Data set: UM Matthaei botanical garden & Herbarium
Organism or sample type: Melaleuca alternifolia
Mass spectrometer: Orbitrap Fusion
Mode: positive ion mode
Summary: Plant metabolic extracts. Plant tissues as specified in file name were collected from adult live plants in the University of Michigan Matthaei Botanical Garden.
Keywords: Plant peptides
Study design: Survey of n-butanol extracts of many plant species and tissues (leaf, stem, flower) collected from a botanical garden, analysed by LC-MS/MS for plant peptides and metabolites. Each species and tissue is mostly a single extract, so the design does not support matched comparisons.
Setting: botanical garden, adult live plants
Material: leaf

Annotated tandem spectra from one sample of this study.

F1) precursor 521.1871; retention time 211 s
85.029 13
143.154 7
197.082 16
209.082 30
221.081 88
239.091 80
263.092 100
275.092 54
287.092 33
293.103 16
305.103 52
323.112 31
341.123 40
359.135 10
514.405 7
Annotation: Likely formula C22H32O14 ([M+H]+, ion C22H33O14+). Likely class: Organooxygen compounds. (p = 0.99).
Fragment ions: 359.135 C16H23O9+ | 341.123 C16H21O8+ | 323.112 C16H19O7+ | 293.103 C15H17O6+ | 275.092 C15H15O5+ | 263.092 C14H15O5+ | 239.091 C12H15O5+ | 221.081 C12H13O4+ | 209.082 C11H13O4+ | 85.029 C4H5O2+

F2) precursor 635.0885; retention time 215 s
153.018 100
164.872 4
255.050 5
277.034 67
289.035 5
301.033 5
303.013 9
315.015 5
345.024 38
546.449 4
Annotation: Likely formula C27H22O18 ([M+H]+, ion C27H23O18+). Likely class: Tannins. (p = 0.99).
Possible structures for C27H22O18 [M+H]+ (probability): Punicacortein B, O=C(OCC(O)C(O)C1OC(=O)c2cc(O)c(O)c(O)c2-c2c(O)c(O)c(O)c3c2C(=O)OC1C3O)c1cc(O)c(O)c(O)c1 10% | Punicacortein A, O=C(OC(CO)C(O)C1OC(=O)c2cc(O)c(O)c(O)c2-c2c(O)c(O)c(O)c3c2C(=O)OC1C3O)c1cc(O)c(O)c(O)c1 9% | O=CC(O)C(OC(=O)c1cc(O)c(O)c(O)c1)C1OC(=O)c2cc(O)c(O)c(O)c2-c2c(cc(O)c(O)c2O)C(=O)OCC1O 7% | Hippomannin A, O=CC(OC(=O)c1cc(O)c(O)c(O)c1)C(O)C1OC(=O)c2cc(O)c(O)c(O)c2-c2c(cc(O)c(O)c2O)C(=O)OCC1O 5% | none of these 69%
Fragment ions: 345.024 C16H9O9+ | 301.033 C15H9O7+ | 289.035 C14H9O7+ | 277.034 C13H9O7+ | 255.050 C11H11O7+ | 153.018 C7H5O4+

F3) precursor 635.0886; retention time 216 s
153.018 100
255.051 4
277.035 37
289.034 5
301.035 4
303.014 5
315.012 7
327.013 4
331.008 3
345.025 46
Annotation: Ion formula C27H23O18+; adduct and structure open. Likely class: Tannins. (p = 1.00).
Fragment ions: 345.025 C16H9O9+ | 289.034 C14H9O7+ | 277.035 C13H9O7+ | 255.051 C11H11O7+ | 153.018 C7H5O4+

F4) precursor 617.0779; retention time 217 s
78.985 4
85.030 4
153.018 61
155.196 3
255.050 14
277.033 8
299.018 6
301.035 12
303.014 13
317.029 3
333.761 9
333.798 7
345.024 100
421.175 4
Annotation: Likely formula C27H20O17 ([M+H]+, ion C27H21O17+). (p = 0.73).
Fragment ions: 345.024 C16H9O9+ | 301.035 C15H9O7+ | 277.033 C13H9O7+ | 255.050 C11H11O7+ | 153.018 C7H5O4+

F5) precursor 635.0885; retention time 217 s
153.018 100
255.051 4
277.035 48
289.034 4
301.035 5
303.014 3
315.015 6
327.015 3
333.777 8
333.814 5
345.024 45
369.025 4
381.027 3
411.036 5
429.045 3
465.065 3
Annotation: Likely formula C27H22O18 ([M+H]+, ion C27H23O18+). Likely class: Tannins. (p = 0.98).
Possible structures for C27H22O18 [M+H]+ (probability): Punicacortein B, O=C(OCC(O)C(O)C1OC(=O)c2cc(O)c(O)c(O)c2-c2c(O)c(O)c(O)c3c2C(=O)OC1C3O)c1cc(O)c(O)c(O)c1 10% | Punicacortein A, O=C(OC(CO)C(O)C1OC(=O)c2cc(O)c(O)c(O)c2-c2c(O)c(O)c(O)c3c2C(=O)OC1C3O)c1cc(O)c(O)c(O)c1 9% | O=CC(O)C(OC(=O)c1cc(O)c(O)c(O)c1)C1OC(=O)c2cc(O)c(O)c(O)c2-c2c(cc(O)c(O)c2O)C(=O)OCC1O 7% | Hippomannin A, O=CC(OC(=O)c1cc(O)c(O)c(O)c1)C(O)C1OC(=O)c2cc(O)c(O)c(O)c2-c2c(cc(O)c(O)c2O)C(=O)OCC1O 5% | none of these 69%
Fragment ions: 411.036 C20H11O10+ | 345.024 C16H9O9+ | 301.035 C15H9O7+ | 277.035 C13H9O7+ | 153.018 C7H5O4+

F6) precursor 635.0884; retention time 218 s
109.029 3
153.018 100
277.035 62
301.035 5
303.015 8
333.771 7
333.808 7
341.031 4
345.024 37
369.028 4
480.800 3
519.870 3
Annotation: Likely formula C27H22O18 ([M+H]+, ion C27H23O18+). Likely class: Tannins. (p = 0.97).
Possible structures for C27H22O18 [M+H]+ (probability): Punicacortein B, O=C(OCC(O)C(O)C1OC(=O)c2cc(O)c(O)c(O)c2-c2c(O)c(O)c(O)c3c2C(=O)OC1C3O)c1cc(O)c(O)c(O)c1 10% | Punicacortein A, O=C(OC(CO)C(O)C1OC(=O)c2cc(O)c(O)c(O)c2-c2c(O)c(O)c(O)c3c2C(=O)OC1C3O)c1cc(O)c(O)c(O)c1 9% | O=CC(O)C(OC(=O)c1cc(O)c(O)c(O)c1)C1OC(=O)c2cc(O)c(O)c(O)c2-c2c(cc(O)c(O)c2O)C(=O)OCC1O 7% | Hippomannin A, O=CC(OC(=O)c1cc(O)c(O)c(O)c1)C(O)C1OC(=O)c2cc(O)c(O)c(O)c2-c2c(cc(O)c(O)c2O)C(=O)OCC1O 5% | none of these 69%
Fragment ions: 345.024 C16H9O9+ | 301.035 C15H9O7+ | 277.035 C13H9O7+ | 153.018 C7H5O4+

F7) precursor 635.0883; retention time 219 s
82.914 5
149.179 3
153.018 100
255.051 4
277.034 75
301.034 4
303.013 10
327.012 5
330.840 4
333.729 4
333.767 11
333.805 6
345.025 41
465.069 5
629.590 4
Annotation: Likely formula C27H22O18 ([M+H]+, ion C27H23O18+). (p = 0.98).
Possible structures for C27H22O18 [M+H]+ (probability): Punicacortein B, O=C(OCC(O)C(O)C1OC(=O)c2cc(O)c(O)c(O)c2-c2c(O)c(O)c(O)c3c2C(=O)OC1C3O)c1cc(O)c(O)c(O)c1 10% | Punicacortein A, O=C(OC(CO)C(O)C1OC(=O)c2cc(O)c(O)c(O)c2-c2c(O)c(O)c(O)c3c2C(=O)OC1C3O)c1cc(O)c(O)c(O)c1 9% | O=CC(O)C(OC(=O)c1cc(O)c(O)c(O)c1)C1OC(=O)c2cc(O)c(O)c(O)c2-c2c(cc(O)c(O)c2O)C(=O)OCC1O 7% | Hippomannin A, O=CC(OC(=O)c1cc(O)c(O)c(O)c1)C(O)C1OC(=O)c2cc(O)c(O)c(O)c2-c2c(cc(O)c(O)c2O)C(=O)OCC1O 5% | none of these 69%
Fragment ions: 465.069 C20H17O13+ | 345.025 C16H9O9+ | 301.034 C15H9O7+ | 277.034 C13H9O7+ | 153.018 C7H5O4+

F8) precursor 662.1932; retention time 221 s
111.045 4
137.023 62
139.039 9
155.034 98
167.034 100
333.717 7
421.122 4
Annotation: Likely formula C27H32O18 ([M+NH4]+, ion C27H36NO18+). (p = 0.94).
Fragment ions: 167.034 C8H7O4+ | 155.034 C7H7O4+ | 139.039 C7H7O3+ | 137.023 C7H5O3+ | 111.045 C6H7O2+

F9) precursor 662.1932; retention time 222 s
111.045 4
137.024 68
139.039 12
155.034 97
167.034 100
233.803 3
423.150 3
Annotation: Likely formula C27H32O18 ([M+NH4]+, ion C27H36NO18+). (p = 0.94).
Fragment ions: 167.034 C8H7O4+ | 155.034 C7H7O4+ | 139.039 C7H7O3+ | 137.024 C7H5O3+

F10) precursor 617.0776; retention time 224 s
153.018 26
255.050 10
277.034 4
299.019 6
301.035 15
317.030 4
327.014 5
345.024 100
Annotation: Likely formula C27H20O17 ([M+H]+, ion C27H21O17+). Likely class: Tannins. (p = 0.74).
Fragment ions: 345.024 C16H9O9+ | 317.030 C15H9O8+ | 301.035 C15H9O7+ | 277.034 C13H9O7+ | 255.050 C11H11O7+ | 153.018 C7H5O4+

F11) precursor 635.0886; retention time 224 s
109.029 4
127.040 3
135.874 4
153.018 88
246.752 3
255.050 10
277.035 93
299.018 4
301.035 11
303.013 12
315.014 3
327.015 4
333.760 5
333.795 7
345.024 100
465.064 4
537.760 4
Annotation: Likely formula C27H22O18 ([M+H]+, ion C27H23O18+). (p = 0.98).
Possible structures for C27H22O18 [M+H]+ (probability): Punicacortein B, O=C(OCC(O)C(O)C1OC(=O)c2cc(O)c(O)c(O)c2-c2c(O)c(O)c(O)c3c2C(=O)OC1C3O)c1cc(O)c(O)c(O)c1 10% | Punicacortein A, O=C(OC(CO)C(O)C1OC(=O)c2cc(O)c(O)c(O)c2-c2c(O)c(O)c(O)c3c2C(=O)OC1C3O)c1cc(O)c(O)c(O)c1 9% | O=CC(O)C(OC(=O)c1cc(O)c(O)c(O)c1)C1OC(=O)c2cc(O)c(O)c(O)c2-c2c(cc(O)c(O)c2O)C(=O)OCC1O 7% | Hippomannin A, O=CC(OC(=O)c1cc(O)c(O)c(O)c1)C(O)C1OC(=O)c2cc(O)c(O)c(O)c2-c2c(cc(O)c(O)c2O)C(=O)OCC1O 5% | none of these 69%
Fragment ions: 345.024 C16H9O9+ | 301.035 C15H9O7+ | 277.035 C13H9O7+ | 255.050 C11H11O7+ | 153.018 C7H5O4+ | 109.029 C6H5O2+

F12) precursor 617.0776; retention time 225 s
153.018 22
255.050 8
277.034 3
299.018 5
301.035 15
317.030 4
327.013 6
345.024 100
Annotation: Ion formula C27H21O17+; adduct and structure open. (p = 0.99).
Fragment ions: 345.024 C16H9O9+ | 301.035 C15H9O7+ | 255.050 C11H11O7+ | 153.018 C7H5O4+

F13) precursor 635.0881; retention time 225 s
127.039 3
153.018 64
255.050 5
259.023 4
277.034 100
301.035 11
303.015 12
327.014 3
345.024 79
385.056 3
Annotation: Ion formula C27H23O18+; adduct and structure open. (p = 1.00).
Fragment ions: 345.024 C16H9O9+ | 301.035 C15H9O7+ | 277.034 C13H9O7+ | 255.050 C11H11O7+ | 153.018 C7H5O4+

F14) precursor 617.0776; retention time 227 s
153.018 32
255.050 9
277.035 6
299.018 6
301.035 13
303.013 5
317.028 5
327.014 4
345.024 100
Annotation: Likely formula C27H20O17 ([M+H]+, ion C27H21O17+). (p = 0.74).
Fragment ions: 345.024 C16H9O9+ | 317.028 C15H9O8+ | 301.035 C15H9O7+ | 277.035 C13H9O7+ | 255.050 C11H11O7+ | 153.018 C7H5O4+

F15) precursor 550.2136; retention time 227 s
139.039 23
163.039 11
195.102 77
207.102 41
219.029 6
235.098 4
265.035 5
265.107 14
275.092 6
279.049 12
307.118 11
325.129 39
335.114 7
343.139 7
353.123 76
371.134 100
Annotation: Likely formula C23H32O14 ([M+NH4]+, ion C23H36NO14+). (p = 0.93).
Fragment ions: 371.134 C17H23O9+ | 353.123 C17H21O8+ | 343.139 C16H23O8+ | 325.129 C16H21O7+ | 307.118 C16H19O6+ | 279.049 C13H11O7+ | 275.092 C15H15O5+ | 265.107 C14H17O5+ | 265.035 C12H9O7+ | 219.029 C11H7O5+ | 207.102 C12H15O3+ | 195.102 C11H15O3+ | 163.039 C9H7O3+ | 139.039 C7H7O3+

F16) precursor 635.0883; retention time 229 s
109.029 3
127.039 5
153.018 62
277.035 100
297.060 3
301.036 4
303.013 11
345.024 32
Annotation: Ion formula C27H23O18+; adduct and structure open. (p = 1.00).
Fragment ions: 345.024 C16H9O9+ | 277.035 C13H9O7+ | 153.018 C7H5O4+ | 127.039 C6H7O3+

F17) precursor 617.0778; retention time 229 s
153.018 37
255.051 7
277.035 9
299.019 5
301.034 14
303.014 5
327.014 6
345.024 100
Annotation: Likely formula C27H20O17 ([M+H]+, ion C27H21O17+). (p = 0.74).
Fragment ions: 345.024 C16H9O9+ | 301.034 C15H9O7+ | 277.035 C13H9O7+ | 255.051 C11H11O7+ | 153.018 C7H5O4+

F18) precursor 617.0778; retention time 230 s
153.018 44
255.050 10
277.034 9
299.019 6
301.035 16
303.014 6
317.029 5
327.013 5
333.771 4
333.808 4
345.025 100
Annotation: Likely formula C27H20O17 ([M+H]+, ion C27H21O17+). (p = 0.74).
Fragment ions: 345.025 C16H9O9+ | 317.029 C15H9O8+ | 301.035 C15H9O7+ | 277.034 C13H9O7+ | 255.050 C11H11O7+ | 153.018 C7H5O4+

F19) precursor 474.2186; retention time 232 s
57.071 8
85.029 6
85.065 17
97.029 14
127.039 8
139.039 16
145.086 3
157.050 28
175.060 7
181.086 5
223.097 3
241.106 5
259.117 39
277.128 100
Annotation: Likely formula C18H32O13 ([M+NH4]+, ion C18H36NO13+). (p = 0.97).
Fragment ions: 277.128 C12H21O7+ | 259.117 C12H19O6+ | 241.106 C12H17O5+ | 181.086 C10H13O3+ | 175.060 C7H11O5+ | 157.050 C7H9O4+ | 139.039 C7H7O3+ | 127.039 C6H7O3+ | 97.029 C5H5O2+ | 85.065 C5H9O+ | 85.029 C4H5O2+ | 57.071 C4H9+

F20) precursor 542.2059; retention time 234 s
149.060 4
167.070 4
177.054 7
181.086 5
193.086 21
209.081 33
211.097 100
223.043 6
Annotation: Ion formula C19H37NNaO15+; adduct and structure open. Another ion of the same compound would help confirm this. (p = 0.92).
Fragment ions: 223.043 C5H12NaO8+ | 211.097 C11H15O4+ | 209.081 C11H13O4+ | 193.086 C11H13O3+ | 181.086 C10H13O3+ | 177.054 C10H9O3+ | 149.060 C9H9O2+

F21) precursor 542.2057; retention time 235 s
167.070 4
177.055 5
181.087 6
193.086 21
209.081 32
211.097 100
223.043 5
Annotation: Ion formula C19H37NNaO15+; adduct and structure open. Another ion of the same compound would help confirm this. (p = 0.91).
Fragment ions: 223.043 C5H12NaO8+ | 211.097 C11H15O4+ | 209.081 C11H13O4+ | 193.086 C11H13O3+ | 181.087 C10H13O3+ | 177.055 C10H9O3+

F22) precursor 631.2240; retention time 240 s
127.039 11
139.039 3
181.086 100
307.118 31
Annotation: Best ion formula, uncertain: C28H39O16+. (p = 0.73).
Fragment ions: 307.118 C16H19O6+ | 181.086 C10H13O3+ | 127.039 C6H7O3+

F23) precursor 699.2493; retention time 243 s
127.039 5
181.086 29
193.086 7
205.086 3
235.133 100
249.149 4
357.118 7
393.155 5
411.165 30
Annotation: Best ion formula, uncertain: C32H43O17+. (p = 0.81).
Fragment ions: 411.165 C20H27O9+ | 393.155 C20H25O8+ | 357.118 C16H21O9+ | 235.133 C14H19O3+ | 193.086 C11H13O3+ | 181.086 C10H13O3+ | 127.039 C6H7O3+

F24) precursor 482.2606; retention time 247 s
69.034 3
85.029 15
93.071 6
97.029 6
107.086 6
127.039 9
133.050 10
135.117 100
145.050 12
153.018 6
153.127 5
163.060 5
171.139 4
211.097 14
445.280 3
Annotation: Likely formula C21H36O11 ([M+NH4]+, ion C21H40NO11+). (p = 0.95).
Fragment ions: 211.097 C11H15O4+ | 163.060 C6H11O5+ | 153.127 C10H17O+ | 153.018 C7H5O4+ | 145.050 C6H9O4+ | 135.117 C10H15+ | 133.050 C5H9O4+ | 127.039 C6H7O3+ | 107.086 C8H11+ | 97.029 C5H5O2+ | 93.071 C7H9+ | 85.029 C4H5O2+

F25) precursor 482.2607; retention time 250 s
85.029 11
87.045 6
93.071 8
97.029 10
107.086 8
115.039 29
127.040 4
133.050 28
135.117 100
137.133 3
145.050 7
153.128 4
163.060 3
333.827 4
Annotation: Level 3: related to the [M+NH4]+ ion of a known compound, CC(O)C=CC1C(C)CC(OC2OC(COC3OCC(O)(CO)C3O)C(O)C(O)C2O)CC1(C)C, with -C3H6 (-42.0470 Da). Formula C21H36O11, [M+NH4]+. The scaffold is a hypothesis.
Fragment ions: 163.060 C6H11O5+ | 153.128 C10H17O+ | 145.050 C6H9O4+ | 137.133 C10H17+ | 135.117 C10H15+ | 133.050 C5H9O4+ | 127.040 C6H7O3+ | 115.039 C5H7O3+ | 107.086 C8H11+ | 97.029 C5H5O2+ | 93.071 C7H9+ | 87.045 C4H7O2+ | 85.029 C4H5O2+

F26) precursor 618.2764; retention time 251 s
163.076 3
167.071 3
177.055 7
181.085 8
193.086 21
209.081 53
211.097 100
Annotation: Likely formula C28H40O14 ([M+NH4]+, ion C28H44NO14+). (p = 0.99).
Possible structures for C28H40O14 [M+NH4]+ (probability): COc1cc(C(OC2OC(CO)C(O)C(O)C2O)C(CO)Oc2c(OC)cc(CCCO)cc2OC)cc(OC)c1O (in silico) 6% | COc1cc(CCCO)cc(OC)c1OC(CO)C(O)c1cc(OC)c(OC2OC(CO)C(O)C(O)C2O)c(OC)c1 (in silico) 4% | COc1cc(C(O)C(COC2OC(CO)C(O)C(O)C2O)Oc2c(OC)cc(CCCO)cc2OC)cc(OC)c1O (in silico) 3% | none of these 87%
Fragment ions: 211.097 C11H15O4+ | 209.081 C11H13O4+ | 193.086 C11H13O3+ | 177.055 C10H9O3+

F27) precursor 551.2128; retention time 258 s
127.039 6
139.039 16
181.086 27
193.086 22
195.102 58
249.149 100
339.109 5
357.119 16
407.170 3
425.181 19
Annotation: Best ion formula, uncertain: C27H35O12+. (p = 0.62).
Fragment ions: 425.181 C21H29O9+ | 357.119 C16H21O9+ | 339.109 C16H19O8+ | 249.149 C15H21O3+ | 195.102 C11H15O3+ | 193.086 C11H13O3+ | 181.086 C10H13O3+ | 139.039 C7H7O3+ | 127.039 C6H7O3+

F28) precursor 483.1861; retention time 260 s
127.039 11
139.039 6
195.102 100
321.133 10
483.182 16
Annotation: Ion formula C23H31O11+; adduct and structure open. (p = 0.96).
Fragment ions: 483.182 C23H31O11+ precursor | 321.133 C17H21O6+ | 195.102 C11H15O3+ | 139.039 C7H7O3+ | 127.039 C6H7O3+

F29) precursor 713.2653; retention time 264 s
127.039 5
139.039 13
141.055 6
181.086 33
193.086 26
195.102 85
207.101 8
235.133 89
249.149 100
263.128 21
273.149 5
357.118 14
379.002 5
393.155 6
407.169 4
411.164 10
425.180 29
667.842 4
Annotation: Best ion formula, uncertain: C33H45O17+. (p = 0.80).
Fragment ions: 425.180 C21H29O9+ | 411.164 C20H27O9+ | 407.169 C21H27O8+ | 393.155 C20H25O8+ | 357.118 C16H21O9+ | 273.149 C17H21O3+ | 263.128 C15H19O4+ | 249.149 C15H21O3+ | 235.133 C14H19O3+ | 207.101 C12H15O3+ | 195.102 C11H15O3+ | 193.086 C11H13O3+ | 181.086 C10H13O3+ | 141.055 C7H9O3+ | 139.039 C7H7O3+ | 127.039 C6H7O3+
